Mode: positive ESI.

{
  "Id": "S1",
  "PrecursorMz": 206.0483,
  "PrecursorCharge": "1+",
  "peaks": {"74.0602": [19, "C3H8NO+"], "84.0445": [36, "C4H6NO+"], "84.0809": [19, "C5H10N+"], "85.0286": [39, "C4H5O2+"], "86.0599": [24, "C4H8NO+"], "111.0440": [20, "C6H7O2+ (loss of CH5NO2S)"], "112.0758": [26, "C6H10NO+ (loss of CH2O3S)"], "142.0322": [100, "C6H8NOS+ (loss of CH2O2 + H2O)"], "188.0928": 18, "206.0496": [26, "C7H12NO4S+ (precursor)"]}
}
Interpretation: Likely formula C7H11NO4S ([M+H]+, ion C7H12NO4S+). Class: Carboxylic acids and derivatives. RT = 21 s.
Structure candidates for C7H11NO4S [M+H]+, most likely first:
- 4-[[(1R)-1-carboxy-2-sulfanylethyl]amino]but-2-enoic acid, O=C(O)C=CCNC(CS)C(=O)O, p=40%
- 4-[(2R)-2-amino-2-carboxyethyl]sulfanylbut-2-enoic acid, NC(CSCC=CC(=O)O)C(=O)O, p=30%
- C=C(CSCC(N)C(=O)O)C(=O)O, p=4%
- something else, p=26%

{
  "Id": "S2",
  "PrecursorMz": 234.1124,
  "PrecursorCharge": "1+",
  "peaks": {"70.0653": [30, "C4H8N+"], "74.0603": [72, "C3H8NO+"], "84.0808": [18, "C5H10N+"], "132.0806": [100, "C9H10N+"], "132.1021": 33, "138.0628": 16, "144.0813": [18, "C10H10N+ (loss of C3H6O3)"], "156.1023": 13, "187.1439": 18, "216.1235": 35}
}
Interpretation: Composition C13H16NO3+; not identified further. RT = 32 s

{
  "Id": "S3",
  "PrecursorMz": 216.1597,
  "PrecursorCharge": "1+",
  "peaks": {"84.0809": 4, "86.0967": [5, "C5H12N+"], "93.0698": 3, "96.0445": [19, "C5H6NO+"], "121.0647": [100, "C8H9O+ (loss of C3H13NO2)"], "152.1432": 4, "157.0263": 14, "170.1540": [83, "C10H20NO+ (loss of CH2O2)"], "175.0860": 2, "216.1594": [11, "C11H22NO3+ (precursor)"]}
}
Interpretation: Likely formula C11H21NO3 ([M+H]+, ion C11H22NO3+). Class: Carboxylic acids and derivatives. RT = 51 s.
Structure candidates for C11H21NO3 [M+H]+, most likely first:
- CCC(C)C(NC(C)CC(C)=O)C(=O)O, p=11%
- O=C(O)C1(NCCCCCO)CCCC1 (in silico), p=7%
- something else, p=82%

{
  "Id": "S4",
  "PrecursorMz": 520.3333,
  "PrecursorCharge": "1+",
  "peaks": {"70.0651": 6, "83.9203": 4, "87.0444": [7, "C4H7O2+"], "89.0598": [100, "C4H9O2+"], "133.0859": [66, "C6H13O3+"], "177.1121": [21, "C8H17O4+"], "196.7752": 4, "221.1389": [5, "C10H21O5+"], "229.9814": 6, "414.3062": 5}
}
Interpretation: Composition C22H50NO12+; not identified further. Class: Organooxygen compounds. RT = 172 s

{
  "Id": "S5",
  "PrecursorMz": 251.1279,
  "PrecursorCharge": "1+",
  "peaks": {"124.8296": 5, "149.0964": [47, "C10H13O+"], "151.0750": [6, "C9H11O2+"], "191.1067": [94, "C12H15O2+ (loss of C2H4O2)"], "193.0860": [100, "C11H13O3+ (loss of C3H6O)"], "194.0903": 6, "205.1225": [9, "C13H17O2+ (loss of CH2O2)"], "209.0270": 5, "251.1277": [8, "C14H19O4+ (precursor)"]}
}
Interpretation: Likely formula C14H18O4 ([M+H]+, ion C14H19O4+). RT = 196 s

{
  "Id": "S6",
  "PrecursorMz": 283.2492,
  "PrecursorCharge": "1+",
  "peaks": {"113.8750": 5, "114.1028": [8, "C5H12N3+"], "153.8777": 5, "155.1546": [9, "C9H19N2+"], "156.1385": [37, "C9H18NO+"], "173.1650": [8, "C9H21N2O+"], "198.1605": [29, "C10H20N3O+ (loss of C5H11N)"], "212.1185": 5, "215.1866": [27, "C10H23N4O+ (loss of C5H8)"], "283.2493": [100, "C15H31N4O+ (precursor)"]}
}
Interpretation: Likely formula C15H30N4O ([M+H]+, ion C15H31N4O+). RT = 202 s

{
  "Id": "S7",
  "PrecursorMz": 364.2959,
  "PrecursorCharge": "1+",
  "peaks": {"95.0602": [7, "C5H7N2+"], "103.1357": 4, "226.0616": 4, "317.2578": [15, "C20H33N2O+ (loss of CH5NO)"], "329.2590": [16, "C21H33N2O+ (loss of H2O + NH3)"], "335.2704": [39, "C20H35N2O2+ (loss of CH3N)"], "346.2836": 5, "347.2676": 13, "348.2724": 5, "364.2957": [100, "C21H38N3O2+ (precursor)"]}
}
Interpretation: Composition C21H38N3O2+; not identified further. RT = 236 s

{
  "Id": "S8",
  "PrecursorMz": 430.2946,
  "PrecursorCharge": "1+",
  "peaks": {"76.0395": [100, "C2H6NO2+"], "147.1167": [18, "C11H15+"], "159.1173": [17, "C12H15+"], "161.1323": [28, "C12H17+"], "213.1651": 14, "319.2422": [23, "C24H31+"], "337.2523": [46, "C24H33O+ (loss of C2H7NO3)"], "355.2658": 16, "412.2844": [35, "C26H38NO3+ (loss of H2O)"], "430.2992": [40, "C26H40NO4+ (precursor)"]}
}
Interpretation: Composition C26H40NO4+; not identified further. Class: Steroids and steroid derivatives. RT = 242 s

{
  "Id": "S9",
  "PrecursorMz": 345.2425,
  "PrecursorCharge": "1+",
  "peaks": {"105.0700": [29, "C8H9+"], "121.1014": [28, "C9H13+"], "133.1009": [31, "C10H13+"], "147.1170": [30, "C11H15+"], "159.1169": [71, "C12H15+"], "173.1326": [27, "C13H17+"], "253.1951": 78, "271.2054": 45, "327.2317": [100, "C22H31O2+ (loss of H2O)"], "345.2429": [77, "C22H33O3+ (precursor)"]}
}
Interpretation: Level 3: related to the [M+H]+ ion of 9-acetyl-17-hydroxy-10,14-dimethyl-20-oxahexacyclo[11.9.0.0<2,10>.0<4,9>.0<14, 19>.0<19,21>]docosane, CC(=O)C12CCCCC1CC1C3CC4OC45CC(O)CCC5(C)C3CCC12C, with -C3H6 (-42.0470 Da). Formula C22H32O3, [M+H]+. The scaffold is a hypothesis. RT = 249 s

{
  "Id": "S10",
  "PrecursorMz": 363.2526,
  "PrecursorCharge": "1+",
  "peaks": {"81.0700": [11, "C6H9+"], "105.0701": [20, "C8H9+"], "121.1013": [18, "C9H13+"], "133.1015": [25, "C10H13+"], "159.1170": [42, "C12H15+"], "253.1950": [45, "C19H25+"], "271.2045": [32, "C19H27O+ (loss of C3H8O3)"], "299.2369": [29, "C21H31O+ (loss of CH2O2 + H2O)"], "327.2318": [100, "C22H31O2+ (loss of 2 H2O)"], "345.2415": [53, "C22H33O3+ (loss of H2O)"]}
}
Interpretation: Likely formula C22H34O4 ([M+H]+, ion C22H35O4+). Class: Steroids and steroid derivatives. RT = 249 s.
Structure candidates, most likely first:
- Dinorhyocholic acid, CC(C(=O)O)C1CCC2C3C(O)C(O)C4CC(O)CCC4(C)C3CCC12C as [M+H-H2O]+, p=12%
- CC1C(=O)OC2CC3C4CCC5CC(O)C(O)CC5(C)C4CCC3(C)C21 as [M+H]+, p=9%
- CC(C(=O)O)C1CCC2C3CCC4CC(O)CCC4(C)C3C(=O)CC12C as [M+H]+, p=8%
- Dinoravicholic acid, CC(C(=O)O)C1C(O)CC2C3C(O)CC4CC(O)CCC4(C)C3CCC21C as [M+H-H2O]+, p=7%
- something else, p=64%

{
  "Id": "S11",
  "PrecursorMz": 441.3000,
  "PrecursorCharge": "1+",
  "peaks": {"95.0853": [56, "C7H11+"], "119.0856": [65, "C9H11+"], "121.1010": [59, "C9H13+"], "133.1010": [80, "C10H13+"], "159.1170": [62, "C12H15+"], "161.1325": [96, "C12H17+"], "173.1328": [100, "C13H17+"], "187.1478": [60, "C14H19+"], "199.1487": [72, "C15H19+"], "441.2949": [94, "C28H41O4+ (precursor)"]}
}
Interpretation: Level 3: related to the [M+H-H2O]+ ion of Asiatic Acid, CC1CCC2(C(=O)O)CCC3(C)C(=CCC4C5(C)CC(O)C(O)C(C)(CO)C5CCC43C)C2C1C, with -C2H6 (-30.0470 Da). Ion formula C28H41O4+. The link is tentative. RT = 272 s

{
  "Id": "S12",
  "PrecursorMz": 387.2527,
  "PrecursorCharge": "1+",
  "peaks": {"81.0701": [18, "C6H9+"], "95.0855": [15, "C7H11+"], "107.0855": [13, "C8H11+"], "119.0856": [14, "C9H11+"], "145.1012": [16, "C11H13+"], "175.1117": [24, "C12H15O+"], "341.2485": 17, "351.2328": [24, "C24H31O2+ (loss of 2 H2O)"], "369.2425": [57, "C24H33O3+ (loss of H2O)"], "387.2531": [100, "C24H35O4+ (precursor)"]}
}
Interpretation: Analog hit: Muricholic acid | CC(CCC(=O)O)C1CCC2C3C(O)C(O)C4CC(O)CCC4(C)C3CCC12C | [M+H-2H2O]+ | delta +13.9793 | +O -H2. That gives C24H35O4+. The scaffold is a hypothesis. RT = 290 s

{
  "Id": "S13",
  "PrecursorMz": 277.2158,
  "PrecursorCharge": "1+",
  "peaks": {"67.0546": [22, "C5H7+"], "79.0544": [21, "C6H7+"], "81.0700": [20, "C6H9+"], "93.0700": [41, "C7H9+"], "95.0856": [19, "C7H11+"], "107.0855": [22, "C8H11+"], "121.1012": [88, "C9H13+"], "135.1170": [44, "C10H15+"], "231.1386": 16, "277.2159": [100, "C18H29O2+ (precursor)"]}
}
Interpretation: Level 3: C18H30O3 | [M+H-H2O]+ | FA 18:3;O or isomer. RT = 302 s

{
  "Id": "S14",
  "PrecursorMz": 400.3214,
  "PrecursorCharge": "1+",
  "peaks": {"62.0604": [53, "C2H8NO+"], "81.0701": [26, "C6H9+"], "95.0856": [10, "C7H11+"], "107.0853": [10, "C8H11+"], "109.1012": [22, "C8H13+"], "121.1008": [11, "C9H13+"], "144.1017": [18, "C7H14NO2+"], "159.1173": [20, "C12H15+"], "381.3141": 10, "400.3232": [100, "C26H42NO2+ (precursor)"]}
}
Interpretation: Lipid: NAE 24:6 (C26H41NO2, [M+H]+). RT = 303 s

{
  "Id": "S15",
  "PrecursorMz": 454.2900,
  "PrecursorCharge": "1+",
  "peaks": {"57.0704": [10, "C4H9+"], "62.0604": [26, "C2H8NO+"], "85.1013": [8, "C6H13+"], "95.0855": [10, "C7H11+"], "97.1012": [7, "C7H13+"], "98.9842": [7, "H4O4P+"], "155.0103": [40, "C3H8O5P+"], "173.0202": [6, "C3H10O6P+"], "282.2794": [6, "C18H36NO+"], "313.2730": [100, "C19H37O3+"]}
}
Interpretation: C21H44NO7P, [M+H]+: LPE 16:0 or an isomer (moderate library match). Belongs to lysophosphatidylethanolamine. RT = 372 s

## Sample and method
Organism or sample type: Rattus norvegicus
Instrument: Q Exactive
Extract: 50% MeOH
Setting: site MI
Method: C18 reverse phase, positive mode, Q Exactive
Material: cecum
Project: CMI - SEED - Cecum Metabolomics
Keywords: rat, cecum, SEED, CMI
MassIVE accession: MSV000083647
